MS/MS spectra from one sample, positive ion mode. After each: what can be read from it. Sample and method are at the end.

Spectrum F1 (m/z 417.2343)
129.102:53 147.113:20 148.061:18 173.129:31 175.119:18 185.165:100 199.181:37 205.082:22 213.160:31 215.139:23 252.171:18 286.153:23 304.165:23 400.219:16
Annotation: Ion C18H33N4O7+, likely [M+H]+ of C18H32N4O7; structure open. (p = 0.97). RT = 45 s.
Peak assignments: 286.153: C13H22N2O5+•; 252.171: C13H22N3O2+; 215.139: C10H19N2O3+; 213.160: C11H21N2O2+; 205.082: C7H13N2O5+; 199.181: C11H23N2O+; 185.165: C10H21N2O+; 175.119: C6H15N4O2+; 173.129: C8H17N2O2+; 148.061: C5H10NO4+; 147.113: C6H15N2O2+

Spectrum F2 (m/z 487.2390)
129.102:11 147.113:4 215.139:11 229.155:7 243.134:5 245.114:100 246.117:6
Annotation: Composition C21H35N4O9+; not identified further. (p = 0.99). RT = 45 s.
Peak assignments: 245.114: C10H17N2O5+; 243.134: C11H19N2O4+; 229.155: C11H21N2O3+; 215.139: C10H19N2O3+; 147.113: C6H15N2O2+

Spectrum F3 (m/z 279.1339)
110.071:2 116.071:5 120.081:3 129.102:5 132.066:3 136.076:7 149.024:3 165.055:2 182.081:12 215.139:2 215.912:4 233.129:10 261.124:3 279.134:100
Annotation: Composition C14H19N2O4+; not identified further. (p = 1.00). RT = 44 s.
Peak assignments: 279.134: precursor; 261.124: C14H17N2O3+ (H2O lost); 233.129: C13H17N2O2+ (CH2O2 lost); 182.081: C9H12NO3+ (C5H7NO lost); 165.055: C9H9O3+; 149.024: C8H5O3+; 136.076: C8H10NO+; 132.066: C5H10NO3+; 116.071: C5H10NO2+

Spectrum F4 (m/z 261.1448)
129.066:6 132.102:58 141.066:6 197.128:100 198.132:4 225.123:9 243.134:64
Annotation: Composition C11H21N2O5+; not identified further. Class: Carboxylic acids and derivatives. Possibly formed in the source. (p = 1.00). RT = 41 s.
Peak assignments: 243.134: C11H19N2O4+ (H2O lost); 225.123: C11H17N2O3+ (2 H2O lost); 197.128: C10H17N2O2+ (CH2O2 + H2O lost); 141.066: C6H9N2O2+; 132.102: C6H14NO2+; 129.066: C5H9N2O2+

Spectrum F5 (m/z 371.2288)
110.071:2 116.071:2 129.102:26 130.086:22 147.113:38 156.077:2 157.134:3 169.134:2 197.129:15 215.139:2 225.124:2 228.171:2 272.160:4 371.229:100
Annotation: Ion C17H31N4O5+, likely [M+H]+ of C17H30N4O5; structure open. (p = 0.94). RT = 42 s.
Peak assignments: 371.229: precursor; 272.160: C12H22N3O4+ (C5H9NO lost); 228.171: C11H22N3O2+; 225.124: C11H17N2O3+; 215.139: C10H19N2O3+; 197.129: C10H17N2O2+; 169.134: C9H17N2O+; 157.134: C8H17N2O+; 156.077: C6H10N3O2+; 147.113: C6H15N2O2+; 130.086: C6H12NO2+; 116.071: C5H10NO2+; 110.071: C5H8N3+
Candidates for C17H30N4O5 [M+H]+, with the chance of each: Pyroglutamylisoleucyllysine, CCC(C)C(NC(=O)C1CCC(=O)N1)C(=O)NC(CCCCN)C(=O)O: 0.24; PyroGlu-Leu-Lys, CC(C)CC(NC(=O)C1CCC(=O)N1)C(=O)NC(CCCCN)C(=O)O: 0.18; other: 0.58

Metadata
Organism or sample type: Mycolicibacterium sp. BK598
Acquired on: Q Exactive
Sample: extract: methanol-water (1:1); medium: R2A; strain: Mycolicibacterium sp. BK598; method: C18 reverse phase, positive mode, Q Exactive; material: culture supernatant
Data set: Populus trees 153 microbial isolates
Tags: Populus tree, Plant-microbiome
MassIVE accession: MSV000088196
